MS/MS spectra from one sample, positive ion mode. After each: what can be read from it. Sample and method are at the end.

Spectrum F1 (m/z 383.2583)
81.071 999 C6H9+
383.258 789 C25H35O3+ precursor
105.070 715 C8H9+
159.117 641 C12H15+
337.252 611
119.086 505 C9H11+
365.247 479
93.071 471 C7H9+
91.055 467 C7H7+
69.071 448 C5H9+
161.133 444 C12H17+
95.086 433 C7H11+
117.070 424 C9H9+
319.243 400 C24H31+ loss of CH2O2 + H2O
131.086 395 C10H11+
133.101 386 C10H13+
205.122 383 C13H17O2+ loss of C12H18O
107.086 355 C8H11+
79.055 345 C6H7+
67.055 292 C5H7+
121.101 283 C9H13+
157.102 264 C12H13+
147.117 259 C11H15+
145.101 257 C11H13+
171.117 255 C13H15+
129.070 234 C10H9+
143.086 225 C11H11+
109.102 204 C8H13+
Annotation: Ion formula C25H35O3+; adduct and structure open. Class: Steroids and steroid derivatives. Collision energy 27.5.

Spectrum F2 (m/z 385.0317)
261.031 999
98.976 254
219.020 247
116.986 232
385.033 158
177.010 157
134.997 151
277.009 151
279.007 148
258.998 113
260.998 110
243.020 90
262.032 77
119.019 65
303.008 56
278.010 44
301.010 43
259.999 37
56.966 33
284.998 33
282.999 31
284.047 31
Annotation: No confident match or formula. Collision energy 27.5.

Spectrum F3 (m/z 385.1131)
275.092 999 C15H15O5+ loss of C2H6O5
191.071 243 C11H11O3+ loss of C6H10O7
260.068 230 C14H12O5+•
257.082 225 C15H13O4+ loss of C2H8O6
131.049 208 C9H7O+
219.066 203 C12H11O4+ loss of C5H10O6
277.071 173 C14H13O6+ loss of C3H8O4
223.133 164 C13H19O3+ loss of C4H2O7
319.081 149 C16H15O7+ loss of CH6O3
161.060 130 C10H9O2+
189.055 118 C11H9O3+ loss of C6H12O7
247.096 118 C14H15O4+ loss of C3H6O6
217.049 114 C12H9O4+ loss of C5H12O6
141.070 113 C11H9+
197.060 112 C13H9O2+ loss of C4H12O8
169.065 110 C12H9O+
245.045 110
215.070 102 C13H11O3+ loss of C4H10O7
287.054 102
85.029 93 C4H5O2+
187.039 89 C11H7O3+ loss of C6H14O7
105.070 85 C8H9+
204.042 85
231.066 85 C13H11O4+ loss of C4H10O6
91.055 84 C7H7+
205.122 82 C13H17O2+ loss of C4H4O8
103.055 81 C8H7+
173.060 80 C11H9O2+
Annotation: Ion formula probably C17H21O10+. Collision energy 27.5.

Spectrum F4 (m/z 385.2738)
159.117 999 C12H15+
81.071 988 C6H9+
161.133 897 C12H17+
105.070 895 C8H9+
385.274 714 C25H37O3+ precursor
119.086 696 C9H11+
93.070 662 C7H9+
125.060 639 C7H9O2+
91.055 619 C7H7+
95.086 513 C7H11+
339.269 496 C24H35O+ loss of CH2O2
79.055 439 C6H7+
107.086 404 C8H11+
321.258 387 C24H33+ loss of CH2O2 + H2O
133.101 373 C10H13+
69.071 357 C5H9+
67.055 354 C5H7+
367.263 353
131.086 304 C10H11+
163.149 293 C12H19+
149.133 281 C11H17+
121.102 260 C9H13+
145.101 230 C11H13+
207.138 225 C13H19O2+ loss of C12H18O
147.117 212 C11H15+
157.101 210 C12H13+
109.101 203 C8H13+
177.128 190 C12H17O+
Annotation: Ion formula C25H37O3+; adduct and structure open. Collision energy 27.5.

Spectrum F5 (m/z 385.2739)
81.071 999 C6H9+
385.275 812 C25H37O3+ precursor
339.269 775 C24H35O+ loss of CH2O2
159.117 706 C12H15+
367.264 674 C25H35O2+ loss of H2O
161.133 663 C12H17+
105.070 586 C8H9+
125.060 507 C7H9O2+
321.258 482 C24H33+ loss of CH2O2 + H2O
93.070 424 C7H9+
119.086 355 C9H11+
91.055 345 C7H7+
131.086 333 C10H11+
95.086 323 C7H11+
133.101 303 C10H13+
107.086 293 C8H11+
163.148 256 C12H19+
79.055 249 C6H7+
157.101 231 C12H13+
145.102 228 C11H13+
121.101 224 C9H13+
69.071 218 C5H9+
135.117 218 C10H15+
67.055 217 C5H7+
149.132 192 C11H17+
147.117 185 C11H15+
109.102 182 C8H13+
177.128 177 C12H17O+
Annotation: Ion formula C25H37O3+; adduct and structure open. Collision energy 27.5.

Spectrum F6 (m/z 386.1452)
178.087 999 C10H12NO2+
224.092 569 C11H14NO4+ loss of C6H10O5
85.029 156 C4H5O2+
163.063 108 C9H9NO2+•
69.034 77 C4H5O+
97.029 76 C5H5O2+
164.071 67 C9H10NO2+
224.125 64
151.075 60 C9H11O2+
177.055 58 C10H9O3+
137.059 55 C8H9O2+
127.039 43 C6H7O3+
149.059 42 C9H9O2+
81.034 41 C5H5O+
61.029 34
98.976 33
Annotation: Likely formula C17H23NO9 ([M+H]+, ion C17H24NO9+). Collision energy 27.5.

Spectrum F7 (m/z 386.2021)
85.029 999 C4H5O2+
73.029 705 C3H5O2+
145.050 619 C6H9O4+
97.029 454 C5H5O2+
69.034 310 C4H5O+
133.050 287 C5H9O4+
163.060 287 C6H11O5+
115.039 266 C5H7O3+
127.039 253 C6H7O3+
57.034 205 C3H5O+
61.029 148 C2H5O2+
167.071 98 C9H11O3+
81.034 92 C5H5O+
109.029 89 C6H5O2+
83.050 85 C5H7O+
225.149 73 C13H21O3+ loss of C2H11NO7
157.101 71 C12H13+
259.081 67
206.081 62 C11H12NO3+ loss of C4H20O7
145.101 60 C11H13+
224.093 59
55.019 56 C3H3O+
123.044 53 C7H7O2+
223.060 53
119.086 52 C9H11+
99.044 51 C5H7O2+
91.054 50 C7H7+
105.070 49 C8H9+
Annotation: Likely formula C15H28O10 ([M+NH4]+, ion C15H32NO10+). Collision energy 27.5.

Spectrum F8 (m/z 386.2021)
85.029 999 C4H5O2+
73.029 659 C3H5O2+
145.050 590 C6H9O4+
97.029 441 C5H5O2+
69.034 331 C4H5O+
163.060 329 C6H11O5+
57.034 316 C3H5O+
115.039 289 C5H7O3+
127.039 283 C6H7O3+
167.071 227 C9H11O3+
61.029 138 C2H5O2+
133.050 107 C5H9O4+
109.029 86 C6H5O2+
91.040 44 C3H7O3+
81.034 43 C5H5O+
223.061 36
99.045 34
87.045 33
237.134 33
150.077 31
Annotation: Likely formula C15H28O10 ([M+NH4]+, ion C15H32NO10+). Collision energy 27.5.

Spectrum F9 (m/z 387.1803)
167.071 999 C9H11O3+
137.060 741 C8H9O2+
181.086 678 C10H13O3+
201.091 455 C13H13O2+ loss of C9H14O4
139.039 380 C7H7O3+
233.117 314 C14H17O3+ loss of C8H10O3
173.096 296 C12H13O+
107.050 288 C7H7O+
158.073 187 C11H10O+•
145.101 183 C11H13+
79.055 180 C6H7+
181.051 161 C9H9O4+
121.065 150 C8H9O+
91.055 149 C7H7+
93.071 134 C7H9+
123.045 118 C7H7O2+
97.066 104 C6H9O+
357.133 99 C20H21O6+ loss of C2H6
151.040 93 C8H7O3+
95.050 92 C6H7O+
105.070 92 C8H9+
143.086 84 C11H11+
103.055 82 C8H7+
166.063 81
369.133 74
81.071 73 C6H9+
195.102 71 C11H15O3+ loss of C11H12O3
145.065 70 C10H9O+
Annotation: Ion formula C22H27O6+; adduct and structure open. Class: Furanoid lignans. Collision energy 27.5.

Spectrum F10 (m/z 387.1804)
167.070 999 C9H11O3+
193.086 690 C11H13O3+ loss of C11H14O3
163.076 581 C10H11O2+
355.154 348 C21H23O5+ loss of CH4O
131.049 334 C9H7O+
105.070 319 C8H9+
133.065 315 C9H9O+
161.060 310 C10H9O2+
103.055 274 C8H7+
107.050 235 C7H7O+
181.086 223 C10H13O3+
151.075 197 C9H11O2+
387.180 182 C22H27O6+ precursor
323.128 140
79.055 138 C6H7+
137.060 127 C8H9O2+
145.065 118 C10H9O+
179.070 115 C10H11O3+
115.055 106 C9H7+
121.065 102 C8H9O+
187.075 101 C12H11O2+
91.055 90 C7H7+
205.086 85 C12H13O3+ loss of C10H14O3
177.091 83 C11H13O2+
95.050 78 C6H7O+
173.060 76 C11H9O2+
147.044 73 C9H7O2+
175.075 68 C11H11O2+
Annotation: Ion formula C22H27O6+; adduct and structure open. Collision energy 27.5.

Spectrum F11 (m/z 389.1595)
123.044 999 C7H7O2+
181.050 933 C9H9O4+
209.081 574 C11H13O4+ loss of C10H12O3
193.086 506 C11H13O3+ loss of C10H12O4
177.055 505 C10H9O3+
389.160 491 C21H25O7+ precursor
151.039 423 C8H7O3+
55.019 392 C3H3O+
137.060 364 C8H9O2+
139.039 329 C7H7O3+
147.044 283 C9H7O2+
345.133 255 C19H21O6+ loss of C2H4O
167.070 237 C9H11O3+
219.101 224 C13H15O3+ loss of C8H10O4
131.049 221 C9H7O+
165.055 210 C9H9O3+
371.149 208 C21H23O6+ loss of H2O
103.055 167 C8H7+
161.060 165 C10H9O2+
173.060 161 C11H9O2+
175.076 136 C11H11O2+
149.060 129 C9H9O2+
329.104 120 C18H17O6+ loss of C3H8O
69.926 108
65.039 107 C5H5+
107.050 107 C7H7O+
207.065 107 C11H11O4+ loss of C10H14O3
119.049 88 C8H7O+
Annotation: Ion formula C21H25O7+; adduct and structure open. Collision energy 27.5.

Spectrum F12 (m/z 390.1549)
238.108 999 C12H16NO4+ loss of C8H8O3
390.155 709 C20H24NO7+ precursor
220.097 649 C12H14NO3+ loss of C8H10O4
161.060 628 C10H9O2+
372.145 535 C20H22NO6+ loss of H2O
163.039 352 C9H7O3+
123.044 320 C7H7O2+
189.055 276 C11H9O3+
177.055 270 C10H9O3+
165.055 221 C9H9O3+
100.076 165 C5H10NO+
147.044 136 C9H7O2+
202.087 113 C12H12NO2+ loss of C8H12O5
79.055 109 C6H7+
135.044 97 C8H7O2+
133.065 77 C9H9O+
82.066 76 C5H8N+
68.050 75 C4H6N+
58.066 72 C3H8N+
153.055 65 C8H9O3+
124.076 64 C7H10NO+
93.034 60 C6H5O+
341.102 59 C19H17O6+ loss of CH7NO
74.061 57 C3H8NO+
191.070 55 C11H11O3+ loss of C9H13NO4
354.134 52 C20H20NO5+ loss of 2 H2O
119.050 50 C8H7O+
232.097 50 C13H14NO3+ loss of C7H10O4
Annotation: Likely formula C20H23NO7 ([M+H]+, ion C20H24NO7+). Collision energy 27.5.

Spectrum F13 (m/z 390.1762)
228.123 999 C11H18NO4+ loss of C6H10O5
140.071 706 C7H10NO2+
122.060 342 C7H8NO+
154.086 135 C8H12NO2+
85.029 127 C4H5O2+
210.112 119 C11H16NO3+ loss of C6H12O6
94.066 74 C6H8N+
69.034 63 C4H5O+
97.029 52 C5H5O2+
110.060 52 C6H8NO+
142.086 50 C7H12NO2+
180.078 49
69.071 44 C5H9+
124.076 42 C7H10NO+
123.045 41 C7H7O2+
192.102 36
127.039 33
112.076 31
Annotation: Likely formula C17H27NO9 ([M+H]+, ion C17H28NO9+). Collision energy 27.5.

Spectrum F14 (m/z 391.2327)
133.101 999 C10H13+
211.170 938 C13H23O2+ loss of C6H12O6
163.148 866 C12H19+
175.149 817 C13H19+
229.180 759 C13H25O3+ loss of C6H10O5
119.086 723 C9H11+
107.086 686 C8H11+
99.081 623 C6H11O+
193.159 581 C13H21O+ loss of C6H14O7
135.117 471 C10H15+
95.086 455 C7H11+
105.070 399 C8H9+
229.085 363
181.159 353 C12H21O+
85.029 315 C4H5O2+
149.023 308 C8H5O3+
93.071 270 C7H9+
81.071 269 C6H9+
199.170 229 C12H23O2+ loss of C7H12O6
121.102 216 C9H13+
91.055 199 C7H7+
107.050 188 C7H7O+
109.102 185 C8H13+
67.055 183 C5H7+
147.117 183 C11H15+
123.117 172 C9H15+
209.154 165 C13H21O2+ loss of C6H14O6
211.075 163
Annotation: Likely formula C19H34O8 ([M+H]+, ion C19H35O8+). Collision energy 27.5.

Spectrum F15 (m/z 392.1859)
213.091 999 C14H13O2+ loss of C10H13NO2
392.186 868 C24H26NO4+ precursor
375.159 561 C24H23O4+ loss of NH3
252.115 292 C17H16O2+•
143.049 254 C10H7O+
107.050 217 C7H7O+
175.076 213 C11H11O2+
237.091 197 C16H13O2+ loss of C8H13NO2
115.055 152 C9H7+
137.060 137 C8H9O2+
191.086 102 C15H11+
185.096 95 C13H13O+
192.093 95
91.055 91 C7H7+
123.044 83 C7H7O2+
219.081 82 C16H11O+ loss of C8H15NO3
178.087 75 C10H12NO2+
95.050 71 C6H7O+
160.052 68
220.089 55
142.078 54
161.060 44 C10H9O2+
315.138 44 C22H19O2+ loss of C2H7NO2
343.134 44 C23H19O3+ loss of CH7NO
145.065 42 C10H9O+
119.050 41 C8H7O+
151.075 40 C9H11O2+
227.106 38
Annotation: Ion formula C24H26NO4+; adduct and structure open. Class: Isoquinolines and derivatives. Collision energy 27.5.

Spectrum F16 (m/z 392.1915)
230.139 999 C11H20NO4+ loss of C6H10O5
154.086 184
140.071 127
194.118 104 C11H16NO2+ loss of C6H14O7
122.060 96 C7H8NO+
212.129 71 C11H18NO3+ loss of C6H12O6
85.029 63 C4H5O2+
166.123 51
94.066 39
110.060 38 C6H8NO+
148.112 37
138.091 33
Annotation: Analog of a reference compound (OCC(O)C(OC1OC(CO)C(O)C(O)C1O)C(O)C(O)CNc1ccc(O)cc1); mass difference -43.9898, -CO2. Ion C17H30NO9+, neutral C17H29NO9. The formula is firmer than the structure. Collision energy 27.5.

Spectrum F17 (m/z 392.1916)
230.139 999 C11H20NO4+ loss of C6H10O5
194.118 229 C11H16NO2+ loss of C6H14O7
154.086 190 C8H12NO2+
140.071 111 C7H10NO2+
122.060 86 C7H8NO+
212.129 72 C11H18NO3+ loss of C6H12O6
167.107 62 C10H15O2+
85.029 54 C4H5O2+
166.123 54 C10H16NO+
138.091 43 C8H12NO+
110.061 41 C6H8NO+
176.107 34
149.097 33
139.076 32
148.113 31
Annotation: Likely formula C17H29NO9 ([M+H]+, ion C17H30NO9+). Collision energy 27.5.

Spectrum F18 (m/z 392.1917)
195.102 999 C11H15O3+ loss of C6H15NO6
213.112 917 C11H17O4+ loss of C6H13NO5
128.071 667
100.076 326
180.078 307 C10H12O3+•
167.070 259 C9H11O3+
198.089 172 C10H14O4+•
165.055 136 C9H9O3+
70.066 111
85.029 111 C4H5O2+
164.083 80
149.060 50 C9H9O2+
277.144 49 C16H21O4+ loss of CH9NO5
135.080 45 C9H11O+
150.067 36
133.065 33
Annotation: Ion formula C17H30NO9+; adduct and structure open. Collision energy 27.5.

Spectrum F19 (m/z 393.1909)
137.060 999 C8H9O2+
167.071 504 C9H11O3+
163.076 309 C10H11O2+
131.049 113 C9H7O+
122.037 96
103.055 88 C8H7+
151.075 86 C9H11O2+
79.055 54 C6H7+
107.050 45 C7H7O+
115.055 45 C9H7+
163.039 45 C9H7O3+
91.055 44 C7H7+
123.044 42 C7H7O2+
133.065 42 C9H9O+
135.081 42 C9H11O+
105.070 40 C8H9+
175.075 35
187.075 35
193.085 31
325.145 31
Annotation: Likely formula C21H28O7 ([M+H]+, ion C21H29O7+). Class: Dibenzylbutane lignans. Collision energy 27.5.
Ranked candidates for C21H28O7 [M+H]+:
COc1cc(CC(CO)C(CO)Cc2cc(OC)c(O)c(OC)c2)ccc1O (0.44)
other (0.56)

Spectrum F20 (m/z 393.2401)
155.010 999 C3H8O5P+
98.985 619 H4O4P+
57.071 321 C4H9+
71.086 245 C5H11+
95.086 237 C7H11+
81.071 175 C6H9+
85.102 145 C6H13+
83.086 107 C6H11+
109.102 100 C8H13+
67.055 98 C5H7+
239.237 69 C16H31O+ loss of C3H7O5P
55.055 61 C4H7+
69.071 61 C5H9+
57.034 49 C3H5O+
97.102 46 C7H13+
123.117 41 C9H15+
Annotation: Ion formula C19H38O6P+; adduct and structure open. Class: Glycerophospholipids. Collision energy 27.5.
Ranked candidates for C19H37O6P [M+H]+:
CPA(16:0/0:0), CCCCCCCCCCCCCCCC(=O)OCC1COP(=O)(O)O1 (0.30)
other (0.70)

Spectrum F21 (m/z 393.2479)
177.164 999 C13H21+
95.086 608 C7H11+
121.101 482 C9H13+
107.086 391 C8H11+
195.174 390 C13H23O+ loss of C6H14O7
231.196 329 C13H27O3+ loss of C6H10O5
81.071 312 C6H9+
93.071 294 C7H9+
69.071 247 C5H9+
109.102 235 C8H13+
213.185 224 C13H25O2+ loss of C6H12O6
85.029 137 C4H5O2+
135.117 128 C10H15+
85.065 118 C5H9O+
183.175 117 C12H23O+
86.061 114
79.055 102 C6H7+
137.133 102 C10H17+
95.050 95 C6H7O+
67.055 93 C5H7+
55.055 91 C4H7+
127.039 86 C6H7O3+
99.081 83 C6H11O+
248.216 73
69.034 66 C4H5O+
120.081 65
55.019 64 C3H3O+
Annotation: Likely formula C19H36O8 ([M+H]+, ion C19H37O8+). Class: Prenol lipids. Collision energy 27.5.

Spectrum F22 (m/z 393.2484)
177.164 999 C13H21+
195.175 487 C13H23O+ loss of C6H14O7
95.086 486 C7H11+
107.086 420 C8H11+
121.102 400 C9H13+
231.196 278 C13H27O3+ loss of C6H10O5
109.102 275 C8H13+
81.071 263 C6H9+
213.185 189 C13H25O2+ loss of C6H12O6
93.071 177 C7H9+
135.117 134 C10H15+
69.071 107 C5H9+
83.086 101 C6H11+
79.055 96 C6H7+
55.055 88 C4H7+
123.117 78 C9H15+
97.102 77 C7H13+
137.133 77 C10H17+
85.029 74 C4H5O2+
99.081 73 C6H11O+
85.065 72 C5H9O+
67.055 70 C5H7+
120.081 54
183.175 54 C12H23O+
107.050 52 C7H7O+
69.034 44 C4H5O+
91.055 44 C7H7+
72.082 42
Annotation: Likely formula C19H36O8 ([M+H]+, ion C19H37O8+). Class: Prenol lipids. Collision energy 27.5.

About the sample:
Source given for the study: Laurus nobilis
Acquired on: Q Exactive
Data set: Reference metabolome of Laurus nobilis, several tissues, redundant spectra removed
